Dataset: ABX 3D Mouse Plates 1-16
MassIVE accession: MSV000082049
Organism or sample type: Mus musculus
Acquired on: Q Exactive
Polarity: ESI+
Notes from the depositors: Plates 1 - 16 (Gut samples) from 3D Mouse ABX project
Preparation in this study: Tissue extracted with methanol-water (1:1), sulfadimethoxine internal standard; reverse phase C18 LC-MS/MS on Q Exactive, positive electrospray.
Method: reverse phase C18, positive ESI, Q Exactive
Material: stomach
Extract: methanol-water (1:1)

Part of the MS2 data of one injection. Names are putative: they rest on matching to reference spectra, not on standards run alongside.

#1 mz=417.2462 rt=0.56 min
+++, 50-100%: 417.2461 [C17H33N6O6+ precursor] 86.0966 [C5H12N+]. ++, 15-50%: 175.1192 [C6H15N4O2+] 158.0928 [C6H12N3O2+]. +, 0-15%: 399.2367 288.2031 271.1768 [C12H23N4O3+ loss of C5H10N2O3] 225.1237 [C11H17N2O3+ loss of C6H16N4O3] 197.1284 [C10H17N2O2+] 176.1215 173.1286 157.1086 156.1135 [C7H14N3O+] 155.1181 133.0971 130.0975 129.1025 [C6H13N2O+] 116.0708 [C5H10NO2+] 115.0868 [C5H11N2O+] 112.0869 [C5H10N3+] 102.0547 87.0998 84.0811 72.0810 70.0654 [C4H8N+] 69.0702 60.0561 60.0448.
What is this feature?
Ion C17H33N6O6+, likely [M+H]+ of C17H32N6O6; structure open.

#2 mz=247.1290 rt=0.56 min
+++, 50-100%: 132.1021 [C6H14NO2+ loss of C4H5NO3] 88.0395 [C3H6NO2+ loss of C7H13NO3] 86.0966 [C5H12N+ loss of C5H7NO5]. ++, 15-50%: 212.0919 [C10H14NO4+ loss of H2O + NH3] 201.1236 [C9H17N2O3+ loss of CH2O2] 187.1080 [C8H15N2O3+ loss of C2H4O2] 166.0866 [C9H12NO2+ loss of CH7NO3] 141.1024 [C7H13N2O+ loss of C3H6O4]. +, 0-15%: 247.1306 [C10H19N2O5+ precursor] 229.1177 [C10H17N2O4+ loss of H2O] 200.1401 184.0971 [C9H14NO3+ loss of CH5NO2] 183.1126 [C9H15N2O2+ loss of CH2O2 + H2O] 167.0898 156.1021 [C8H14NO2+ loss of C2H5NO3] 155.1177 [C8H15N2O+ loss of C2H4O4] 138.0912 124.0396 [C6H6NO2+ loss of C4H13NO3] 113.1076 [C6H13N2+ loss of C4H6O5] 110.0239 [C5H4NO2+ loss of C5H15NO3] 98.0242 [C4H4NO2+ loss of C6H15NO3] 87.1000 87.0555 [C3H7N2O+ loss of C7H12O4] 85.0398 [C3H5N2O+ loss of C7H14O4] 72.0810 [C4H10N+ loss of C6H9NO5] 70.0655 [C4H8N+ loss of C6H11NO5] 70.0291 [C3H4NO+ loss of C7H15NO4] 69.0702 [C5H9+ loss of C5H10N2O5].
What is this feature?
[M+H]+ of aspartylleucine (C10H18N2O5); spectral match. CC(C)CC(NC(=O)C(N)CC(=O)O)C(=O)O Isomers are not excluded.

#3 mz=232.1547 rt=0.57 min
+++, 50-100%: 85.0286 [C4H5O2+ loss of C7H17NO2]. ++, 15-50%: 232.1546 [C11H22NO4+ precursor]. +, 0-15%: 173.0810 [C8H13O4+ loss of C3H9N] 144.1021 [C7H14NO2+ loss of C4H8O2] 132.1020 86.0966 86.0319 74.0603 71.0495 [C4H7O+ loss of C7H15NO3] 60.0813 [C3H10N+ loss of C8H12O4].
What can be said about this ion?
CAR 4:0, C11H22NO4, [M]+ (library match). The spectrum gives chain length, not branching or attachment site.

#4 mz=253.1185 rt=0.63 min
+++, 50-100%: 166.0865 [C9H12NO2+ loss of C3H5NO2] 120.0809 [C8H10N+ loss of C4H7NO4] 60.0449 [C2H6NO+ loss of C10H11NO3]. ++, 15-50%: 207.1131 [C11H15N2O2+ loss of CH2O2]. +, 0-15%: 253.1171 [C12H17N2O4+ precursor] 239.2829 228.0858 191.1618 172.9529 162.0910 [C10H12NO+ loss of C2H5NO3] 156.0770 149.0596 [C9H9O2+ loss of C3H8N2O2] 136.0760 [C8H10NO+ loss of C4H7NO3] 121.0846 110.0718 70.9534 70.0657 [C4H8N+ loss of C8H9NO4].
What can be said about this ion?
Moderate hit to Ser-phe, NC(CO)C(=O)NC(Cc1ccccc1)C(=O)O; C12H16N2O4 as [M+H]+. The formula is firmer than the structure.

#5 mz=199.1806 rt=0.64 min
+++, 50-100%: 86.0966 [C5H12N+ loss of C6H11NO] 74.0968 [C4H12N+ loss of C7H11NO]. ++, 15-50%: 199.1807 [C11H23N2O+ precursor] 100.0758 [C5H10NO+ loss of C6H13N] 72.0811 [C4H10N+ loss of C7H13NO]. +, 0-15%: 141.8822 83.0861 72.9372 72.0449 [C3H6NO+ loss of C8H17N].
Which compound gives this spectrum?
Ion C11H23N2O+, likely [M+H]+ of C11H22N2O; structure open.
Structure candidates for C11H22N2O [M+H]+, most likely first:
- 0.20 3-cyclohexyl-1,1-diethylurea, CCN(CC)C(=O)NC1CCCCC1
- 0.80 not listed

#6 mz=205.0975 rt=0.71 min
+++, 50-100%: 188.0708 [C11H10NO2+ loss of NH3] 146.0603 [C9H8NO+ loss of C2H5NO]. ++, 15-50%: 144.0811 [C10H10N+ loss of CH3NO2] 120.0809 118.0653 [C8H8N+ loss of C3H5NO2] 85.0285. +, 0-15%: 189.0741 170.0598 [C11H8NO+ loss of H2O + NH3] 159.0921 [C10H11N2+ loss of CH2O2] 144.0661 143.0726 138.0548 132.0812 [C9H10N+ loss of C2H3NO2] 116.0530 102.0372 78.0333 60.0814 52.9432.
Which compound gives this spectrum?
Putatively Tryptophan (C11H12N2O2, [M+H]+): NC(Cc1c[nH]c2ccccc12)C(=O)O The spectrum does not separate it from O=C(O)CNCc1c[nH]c2ccccc12.

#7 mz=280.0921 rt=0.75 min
+++, 50-100%: 221.0190 [C5H11NaO6P+ (piece *CCOP(=O)([O-])OCC(O)CO)] 104.1072 [C5H14NO+ choline]. ++, 15-50%: 280.0919 [C8H20NNaO6P+ precursor] 200.0708 86.0965 [C5H12N+ loss of C3H8NaO6P]. +, 0-15%: 267.9262 246.0771 221.0922 208.0354 [C4H12NNaO5P+ loss of C4H8O] 175.0866 162.9458 147.8134 136.0619 120.0813 [C8H10N+ loss of H10NaO6P] 87.0554.
What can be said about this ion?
Best structure, with high confidence: Glycero-3-phosphocholine, C[N+](C)(C)CCOP(=O)([O-])OCC(O)CO (C8H20NO6P, [M+Na]+). Likely class: Glycerophospholipids.
Structure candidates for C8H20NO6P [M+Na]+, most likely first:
- 0.95 Glycero-3-phosphocholine, C[N+](C)(C)CCOP(=O)([O-])OCC(O)CO
- 0.05 not listed

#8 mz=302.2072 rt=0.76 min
+++, 50-100%: 86.0966 [C5H12N+]. ++, 15-50%: 199.1817 [C11H23N2O+ loss of C3H5NO3] 155.0430. +, 0-15%: 286.3246 261.0557 189.1238 [C8H17N2O3+ loss of C6H11NO] 185.1649 [C10H21N2O+ loss of C4H7NO3] 159.0652 [C7H11O4+ loss of C7H17N3] 125.0627 110.0715 [C5H8N3+ loss of C9H20O4] 102.0913 [C5H12NO+] 80.9662 78.0296 72.0811 [C4H10N+] 70.0655 [C4H8N+].
What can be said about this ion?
Ion C14H28N3O4+, likely [M+H]+ of C14H27N3O4; structure open.

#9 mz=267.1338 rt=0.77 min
+++, 50-100%: 74.0604 [C3H8NO+ loss of C10H11NO3]. ++, 15-50%: 166.0865 [C9H12NO2+ (piece *NC(Cc1ccccc1)C(=O)O)] 120.0811 [C8H10N+ phenylalanine immonium]. +, 0-15%: 267.1355 [C13H19N2O4+ precursor] 221.1295 [C12H17N2O2+ loss of CH2O2] 201.1593 136.0764 [C8H10NO+ loss of C5H9NO3] 84.0449 [C4H6NO+ loss of C9H13NO3] 56.0501 [C3H6N+].
Identity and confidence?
Neutral formula C13H18N2O4 ([M+H]+); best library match H-Thr-Phe-OH, SMILES CC(O)C(N)C(=O)NC(Cc1ccccc1)C(=O)O. Isomers are not excluded.

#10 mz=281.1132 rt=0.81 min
+++, 50-100%: 166.0864 [C9H12NO2+ (piece *NC(Cc1ccccc1)C(=O)O)] 120.0810 [C8H10N+ phenylalanine immonium]. ++, 15-50%: 235.1081 [C12H15N2O3+ loss of CH2O2] 221.0185 200.0708 [C12H10NO2+ loss of CH7NO3] 175.0870 [C10H11N2O+ loss of C3H6O4] 104.1070 88.0395 [C3H6NO2+ loss of C10H11NO3]. +, 0-15%: 246.0769 [C13H12NO4+ loss of H2O + NH3] 245.0921 [C13H13N2O3+ loss of 2 H2O] 222.0219 221.0922 [C11H13N2O3+ (piece *C(N)C(=O)NC(Cc1ccccc1)C(=O)O)] 217.0990 172.0759 [C11H10NO+ loss of C2H7NO4] 130.0663 72.0810 68.0112.
Best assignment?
Putatively Asp-Phe (C13H16N2O5, [M+H]+): NC(CC(=O)O)C(=O)NC(Cc1ccccc1)C(=O)O Stereochemistry is not determined.

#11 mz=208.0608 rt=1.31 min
+++, 50-100%: 162.0552 [C9H8NO2+ loss of CH2O2]. +, 0-15%: 208.0610 [C10H10NO4+ precursor] 203.9390 185.9285 181.0967 163.0592 149.0602 [C9H9O2+ loss of CHNO2] 134.0604 58.0657.
Annotation?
Ion C10H10NO4+, likely [M+H]+ of C10H9NO4; structure open.

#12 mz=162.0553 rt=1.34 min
+++, 50-100%: 162.0552 [C9H8NO2+ precursor]. +, 0-15%: 144.0447 [C9H6NO+ loss of H2O] 139.9824 134.0602 [C8H8NO+ loss of CO] 133.1012 121.0651 120.0894 119.0856 116.0497 [C8H6N+ loss of CH2O2] 106.0655 [C7H8N+ loss of C2O2] 105.0701 91.0544 [C7H7+ loss of C2HNO2].
Which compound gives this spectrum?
Ion C9H8NO2+, likely [M+H]+ of C9H7NO2; structure open.
Structure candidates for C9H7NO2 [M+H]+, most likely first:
- 0.06 3-hydroxy-1H-quinolin-2-one, O=c1[nH]c2ccccc2cc1O
- 0.06 2,8-Quinolinediol, O=c1ccc2cccc(O)c2[nH]1
- 0.06 quinoline-2,6-diol, Oc1ccc2nc(O)ccc2c1
- 0.05 2,4-Quinolinediol, Oc1cc(O)c2ccccc2n1
- 0.77 not listed
